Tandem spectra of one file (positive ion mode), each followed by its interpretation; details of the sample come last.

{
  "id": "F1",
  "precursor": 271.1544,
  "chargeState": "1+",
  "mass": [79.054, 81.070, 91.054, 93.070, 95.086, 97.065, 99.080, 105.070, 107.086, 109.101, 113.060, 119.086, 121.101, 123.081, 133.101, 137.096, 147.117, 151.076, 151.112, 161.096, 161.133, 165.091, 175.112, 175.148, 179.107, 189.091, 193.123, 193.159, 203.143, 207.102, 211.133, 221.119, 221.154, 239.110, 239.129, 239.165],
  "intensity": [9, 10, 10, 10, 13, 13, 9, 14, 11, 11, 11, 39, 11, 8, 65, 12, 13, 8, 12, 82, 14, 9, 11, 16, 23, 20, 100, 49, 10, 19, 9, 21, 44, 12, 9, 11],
  "assignment": ["C6H7+ (loss of C8H16O5)", "C6H9+ (loss of C8H14O5)", "C7H7+ (loss of C7H16O5)", "C7H9+ (loss of C7H14O5)", "C7H11+ (loss of C7H12O5)", "C6H9O+ (loss of C8H14O4)", "C6H11O+ (loss of C8H12O4)", "C8H9+ (loss of C6H14O5)", "C8H11+ (loss of C6H12O5)", "C8H13+ (loss of C6H10O5)", "C6H9O2+ (loss of C8H14O3)", "C9H11+ (loss of C5H12O5)", "C9H13+ (loss of C5H10O5)", "C8H11O+ (loss of C6H12O4)", "", "C9H13O+ (loss of C5H10O4)", "C11H15+ (loss of C3H8O5)", "C9H11O2+ (loss of C5H12O3)", "C10H15O+ (loss of C4H8O4)", "C11H13O+ (loss of C3H10O4)", "C12H17+ (loss of C2H6O5)", "C10H13O2+ (loss of C4H10O3)", "C12H15O+ (loss of C2H8O4)", "C13H19+ (loss of CH4O5)", "C11H15O2+ (loss of C3H8O3)", "C12H13O2+ (loss of C2H10O3)", "C12H17O2+ (loss of C2H6O3)", "C13H21O+ (loss of CH2O4)", "", "C12H15O3+ (loss of C2H8O2)", "C12H19O3+ (loss of C2H4O2)", "C13H17O3+ (loss of CH6O2)", "", "", "C13H19O4+ (loss of CH4O)", ""]
}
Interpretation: Likely formula C14H22O5 ([M+H]+, ion C14H23O5+). (p = 0.92). Observed at 7.4 min.

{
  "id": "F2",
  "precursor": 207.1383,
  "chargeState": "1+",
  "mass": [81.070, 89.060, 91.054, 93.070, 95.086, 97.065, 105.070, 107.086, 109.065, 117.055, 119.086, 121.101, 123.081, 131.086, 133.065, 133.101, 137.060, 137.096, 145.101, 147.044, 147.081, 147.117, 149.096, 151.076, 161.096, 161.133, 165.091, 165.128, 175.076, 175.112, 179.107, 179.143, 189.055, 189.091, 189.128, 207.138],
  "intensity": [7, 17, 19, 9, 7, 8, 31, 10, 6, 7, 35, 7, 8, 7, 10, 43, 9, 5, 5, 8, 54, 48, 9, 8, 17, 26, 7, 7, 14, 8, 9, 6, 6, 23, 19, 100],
  "assignment": ["C6H9+ (loss of C7H10O2)", "", "C7H7+ (loss of C6H12O2)", "C7H9+ (loss of C6H10O2)", "C7H11+ (loss of C6H8O2)", "C6H9O+ (loss of C7H10O)", "C8H9+ (loss of C5H10O2)", "C8H11+ (loss of C5H8O2)", "C7H9O+ (loss of C6H10O)", "", "C9H11+ (loss of C4H8O2)", "C9H13+ (loss of C4H6O2)", "C8H11O+ (loss of C5H8O)", "C10H11+ (loss of C3H8O2)", "C9H9O+ (loss of C4H10O)", "", "C8H9O2+ (loss of C5H10)", "C9H13O+ (loss of C4H6O)", "C11H13+ (loss of C2H6O2)", "", "C10H11O+ (loss of C3H8O)", "C11H15+ (loss of C2H4O2)", "C10H13O+ (loss of C3H6O)", "C9H11O2+ (loss of C4H8)", "C11H13O+ (loss of C2H6O)", "C12H17+ (loss of CH2O2)", "C10H13O2+ (loss of C3H6)", "C11H17O+ (loss of C2H2O)", "", "C12H15O+ (loss of CH4O)", "C11H15O2+ (loss of C2H4)", "C12H19O+ (loss of CO)", "", "", "C13H17O+ (loss of H2O)", "C13H19O2+ precursor"]
}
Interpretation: Composition C13H19O2+; not identified further. (p = 1.00). Observed at 7.5 min.

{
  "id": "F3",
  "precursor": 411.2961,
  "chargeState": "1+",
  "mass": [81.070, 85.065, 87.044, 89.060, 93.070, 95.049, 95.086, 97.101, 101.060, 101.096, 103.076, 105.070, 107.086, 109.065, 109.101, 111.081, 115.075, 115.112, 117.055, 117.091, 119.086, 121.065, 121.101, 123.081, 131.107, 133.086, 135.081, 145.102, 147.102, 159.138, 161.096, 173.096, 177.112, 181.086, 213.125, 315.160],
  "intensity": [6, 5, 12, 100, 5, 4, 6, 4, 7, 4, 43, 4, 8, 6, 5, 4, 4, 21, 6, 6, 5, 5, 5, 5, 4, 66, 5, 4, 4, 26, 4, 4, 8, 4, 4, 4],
  "assignment": ["C6H9+", "C5H9O+", "C4H7O2+", "C4H9O2+", "C7H9+", "C6H7O+", "C7H11+", "", "C5H9O2+", "", "C5H11O2+", "C8H9+", "C8H11+", "C7H9O+", "C8H13+", "", "", "C7H15O+", "C5H9O3+", "C6H13O2+", "C9H11+", "C8H9O+", "C9H13+", "C8H11O+", "", "", "C9H11O+", "C11H13+", "", "C9H19O2+", "", "", "C8H17O4+", "", "", ""]
}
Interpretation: Likely formula C20H42O8 ([M+H]+, ion C20H43O8+). Class: Organooxygen compounds. (p = 0.96). Observed at 7.5 min.

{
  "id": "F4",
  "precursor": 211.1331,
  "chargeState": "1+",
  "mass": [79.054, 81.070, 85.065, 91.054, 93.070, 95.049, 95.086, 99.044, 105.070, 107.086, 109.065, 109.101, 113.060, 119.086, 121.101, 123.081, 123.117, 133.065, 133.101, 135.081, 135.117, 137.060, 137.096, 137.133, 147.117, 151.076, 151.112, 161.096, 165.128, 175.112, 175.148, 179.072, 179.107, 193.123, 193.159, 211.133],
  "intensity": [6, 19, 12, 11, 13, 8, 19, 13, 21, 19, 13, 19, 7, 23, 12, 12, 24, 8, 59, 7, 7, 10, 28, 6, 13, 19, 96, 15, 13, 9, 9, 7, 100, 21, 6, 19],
  "assignment": ["C6H7+ (loss of C6H12O3)", "C6H9+ (loss of C6H10O3)", "C5H9O+ (loss of C7H10O2)", "C7H7+ (loss of C5H12O3)", "C7H9+ (loss of C5H10O3)", "C6H7O+ (loss of C6H12O2)", "C7H11+ (loss of C5H8O3)", "C5H7O2+ (loss of C7H12O)", "C8H9+ (loss of C4H10O3)", "C8H11+ (loss of C4H8O3)", "C7H9O+ (loss of C5H10O2)", "C8H13+ (loss of C4H6O3)", "C6H9O2+ (loss of C6H10O)", "C9H11+ (loss of C3H8O3)", "C9H13+ (loss of C3H6O3)", "C8H11O+ (loss of C4H8O2)", "C9H15+ (loss of C3H4O3)", "C9H9O+ (loss of C3H10O2)", "", "C9H11O+ (loss of C3H8O2)", "C10H15+ (loss of C2H4O3)", "C8H9O2+ (loss of C4H10O)", "C9H13O+ (loss of C3H6O2)", "C10H17+ (loss of C2H2O3)", "C11H15+ (loss of CH2O2 + H2O)", "C9H11O2+ (loss of C3H8O)", "C10H15O+ (loss of C2H4O2)", "C11H13O+ (loss of CH6O2)", "C11H17O+ (loss of CH2O2)", "C12H15O+ (loss of 2 H2O)", "", "", "C11H15O2+ (loss of CH4O)", "C12H17O2+ (loss of H2O)", "", "C12H19O3+ precursor"]
}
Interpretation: Composition C12H19O3+; not identified further. (p = 1.00). Observed at 7.5 min.

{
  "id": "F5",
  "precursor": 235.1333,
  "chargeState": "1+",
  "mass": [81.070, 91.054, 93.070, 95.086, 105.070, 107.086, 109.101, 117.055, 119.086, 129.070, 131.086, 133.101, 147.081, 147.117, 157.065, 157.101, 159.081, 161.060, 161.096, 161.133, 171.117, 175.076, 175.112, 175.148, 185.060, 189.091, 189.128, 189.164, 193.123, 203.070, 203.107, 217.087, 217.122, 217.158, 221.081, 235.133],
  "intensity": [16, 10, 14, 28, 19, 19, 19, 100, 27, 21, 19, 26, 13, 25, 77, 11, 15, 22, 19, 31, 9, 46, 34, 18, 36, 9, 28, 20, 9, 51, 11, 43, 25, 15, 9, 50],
  "assignment": ["C6H9+ (loss of C8H10O3)", "C7H7+ (loss of C7H12O3)", "C7H9+ (loss of C7H10O3)", "C7H11+ (loss of C7H8O3)", "C8H9+ (loss of C6H10O3)", "C8H11+ (loss of C6H8O3)", "C8H13+ (loss of C6H6O3)", "C5H9O3+ (loss of C9H10)", "C9H11+ (loss of C5H8O3)", "C10H9+ (loss of C4H10O3)", "C10H11+ (loss of C4H8O3)", "", "C10H11O+ (loss of C4H8O2)", "C11H15+ (loss of C3H4O3)", "C11H9O+ (loss of C3H10O2)", "C12H13+ (loss of C2H6O3)", "C11H11O+ (loss of C3H8O2)", "C10H9O2+ (loss of C4H10O)", "C11H13O+ (loss of C3H6O2)", "C12H17+ (loss of C2H2O3)", "C13H15+ (loss of CH2O2 + H2O)", "C11H11O2+ (loss of C3H8O)", "C12H15O+ (loss of C2H4O2)", "", "", "C12H13O2+ (loss of C2H6O)", "C13H17O+ (loss of CH2O2)", "", "C12H17O2+ (loss of C2H2O)", "", "C13H15O2+ (loss of CH4O)", "", "C14H17O2+ (loss of H2O)", "", "", "C14H19O3+ precursor"]
}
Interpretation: Composition C14H19O3+; not identified further. (p = 0.99). Observed at 7.5 min.

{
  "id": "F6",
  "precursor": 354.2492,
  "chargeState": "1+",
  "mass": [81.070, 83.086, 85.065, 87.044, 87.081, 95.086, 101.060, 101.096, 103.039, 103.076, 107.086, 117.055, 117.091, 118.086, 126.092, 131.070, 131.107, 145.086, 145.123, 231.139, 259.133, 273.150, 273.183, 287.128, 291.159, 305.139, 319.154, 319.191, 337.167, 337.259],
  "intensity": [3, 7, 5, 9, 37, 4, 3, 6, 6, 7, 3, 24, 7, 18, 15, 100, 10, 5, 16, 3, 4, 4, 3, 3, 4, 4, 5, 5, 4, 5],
  "assignment": ["", "C6H11+", "C5H9O+", "C4H7O2+", "C5H11O+", "", "", "C6H13O+", "C4H7O3+", "C5H11O2+", "", "C5H9O3+", "C6H13O2+", "", "", "C6H11O3+", "C7H15O2+", "C7H13O3+", "C8H17O2+", "", "", "", "", "", "", "", "", "", "", ""]
}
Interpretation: Likely formula C16H32O7 ([M+NH4]+, ion C16H36NO7+). (p = 0.94). Observed at 7.5 min.

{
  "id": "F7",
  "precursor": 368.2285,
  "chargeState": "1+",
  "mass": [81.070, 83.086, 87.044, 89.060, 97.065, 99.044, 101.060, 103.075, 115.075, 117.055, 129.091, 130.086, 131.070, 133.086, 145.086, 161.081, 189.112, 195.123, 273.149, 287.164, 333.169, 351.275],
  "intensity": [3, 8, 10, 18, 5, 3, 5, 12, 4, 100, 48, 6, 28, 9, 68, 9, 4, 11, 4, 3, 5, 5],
  "assignment": ["", "C6H11+", "C4H7O2+", "C4H9O2+", "C6H9O+", "", "C5H9O2+", "C5H11O2+", "", "C5H9O3+", "C7H13O2+", "", "C6H11O3+", "", "C7H13O3+", "C7H13O4+", "", "C8H19O5+ (loss of C8H15NO3)", "", "", "", ""]
}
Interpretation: Likely formula C16H30O8 ([M+NH4]+, ion C16H34NO8+). (p = 0.94). Observed at 7.5 min.
Possible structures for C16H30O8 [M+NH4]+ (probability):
CCOC(=O)CCOCCOCCOCCOCCC(=O)OCC 0.10
something else 0.90

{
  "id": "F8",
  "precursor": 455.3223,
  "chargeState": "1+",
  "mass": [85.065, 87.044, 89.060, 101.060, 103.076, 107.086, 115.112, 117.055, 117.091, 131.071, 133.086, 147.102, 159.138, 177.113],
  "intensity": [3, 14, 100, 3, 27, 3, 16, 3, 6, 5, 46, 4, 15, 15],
  "assignment": ["", "C4H7O2+", "C4H9O2+", "", "C5H11O2+", "", "C7H15O+", "", "C6H13O2+", "C6H11O3+", "", "", "C9H19O2+", "C8H17O4+"]
}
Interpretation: Composition C22H47O9+; not identified further. Class: Organooxygen compounds. (p = 1.00). Observed at 7.5 min.

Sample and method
Source given for the study: environmental samples
Instrument: Q Exactive
Material: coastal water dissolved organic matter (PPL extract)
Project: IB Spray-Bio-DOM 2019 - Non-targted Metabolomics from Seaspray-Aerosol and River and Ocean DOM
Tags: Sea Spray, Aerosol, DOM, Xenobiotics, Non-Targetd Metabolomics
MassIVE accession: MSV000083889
